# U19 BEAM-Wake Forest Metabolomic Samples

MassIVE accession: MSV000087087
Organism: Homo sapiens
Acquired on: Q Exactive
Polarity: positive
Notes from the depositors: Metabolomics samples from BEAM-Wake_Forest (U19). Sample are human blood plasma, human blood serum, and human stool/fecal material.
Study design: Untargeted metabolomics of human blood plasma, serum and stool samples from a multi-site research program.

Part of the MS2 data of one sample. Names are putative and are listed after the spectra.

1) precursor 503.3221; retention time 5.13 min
55.055:94 C4H7+ / 59.050:95 C3H7O+ / 67.055:94 C5H7+ / 69.070:202 C5H9+ / 83.086:116 C6H11+ / 89.060:152 C4H9O2+ / 97.101:235 C7H13+ / 125.096:384 C8H13O+
171.102:202 C9H15O3+ / 189.113:276 C9H17O4+ / 211.133:74 C12H19O3+ / 229.144:1000 C12H21O4+ / 230.148:126 / 241.117:77 / 257.175:198 C14H25O4+ / 315.217:266 C17H31O5+ (C9H16O4 lost)
363.290:162 C23H39O3+ (C3H8O6 lost) / 485.315:68
2) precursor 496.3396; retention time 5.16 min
59.050:87 C3H7O+ / 86.097:80 C5H12N+ / 89.060:114 / 91.889:63 / 104.107:109 C5H14NO+ / 121.101:48 C9H13+ / 125.000:52 C2H6O4P+ / 167.980:73
184.074:1000 C5H15NO4P+ / 279.233:40 / 437.205:61
3) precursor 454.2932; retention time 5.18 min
57.070:138 C4H9+ / 59.050:88 C3H7O+ / 62.061:208 C2H8NO+ / 71.086:44 C5H11+ / 81.070:40 C6H9+ / 85.101:78 C6H13+ / 89.060:71 C4H9O2+ / 90.977:48
91.888:47 / 91.890:51 / 95.085:70 C7H11+ / 133.086:54 C6H13O3+ / 155.010:88 C3H8O5P+ / 278.004:41 / 282.279:79 C18H36NO+ (C3H9O6P lost) / 293.154:43
313.274:1000 C19H37O3+ (C2H8NO4P lost) / 314.277:290
4) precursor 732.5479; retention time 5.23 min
55.055:94 C4H7+ / 57.070:191 C4H9+ / 59.050:1000 C3H7O+ / 69.070:56 C5H9+ / 83.086:43 C6H11+ / 87.044:46 C4H7O2+ / 87.081:115 C5H11O+ / 89.060:362 C4H9O2+
101.060:61 C5H9O2+ / 101.096:142 C6H13O+ / 103.075:349 C5H11O2+ / 115.112:76 C7H15O+ / 117.091:45 C6H13O2+ / 131.107:80 C7H15O2+ / 145.123:108 C8H17O2+ / 147.102:68 C7H15O3+
159.138:371 C9H19O2+ / 203.165:49 C11H23O3+
5) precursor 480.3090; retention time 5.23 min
55.055:102 C4H7+ / 57.070:93 C4H9+ / 59.050:85 C3H7O+ / 64.978:67 / 69.070:131 C5H9+ / 81.070:62 C6H9+ / 83.086:111 C6H11+ / 89.060:59 C4H9O2+
90.977:97 / 95.086:136 C7H11+ / 97.101:77 C7H13+ / 107.086:80 C8H11+ / 109.101:107 C8H13+ / 121.102:99 C9H13+ / 135.117:54 C10H15+ / 308.295:72 C20H38NO+ (C3H9O6P lost)
339.290:1000 C21H39O3+ (C2H8NO4P lost) / 340.293:212

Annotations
1 (503.3221): Ion C26H47O9+, likely [M+H]+ of C26H46O9; structure open.
2 (496.3396): lysophosphatidylcholine; LPC 16:0; C24H50NO7P; [M+H]+.
3 (454.2932): Fragments are those of a lysophosphatidylethanolamine. Mass fits LPE 16:0, C21H44NO7P, as [M+H]+.
4 (732.5479): Ion C36H78NO13+, likely [M+NH4]+ of C36H74O13; structure open. Likely class: Organooxygen compounds.
5 (480.3090): Fragments are those of a lysophosphatidylethanolamine. Mass fits LPE 18:1, C23H46NO7P, as [M+H]+.
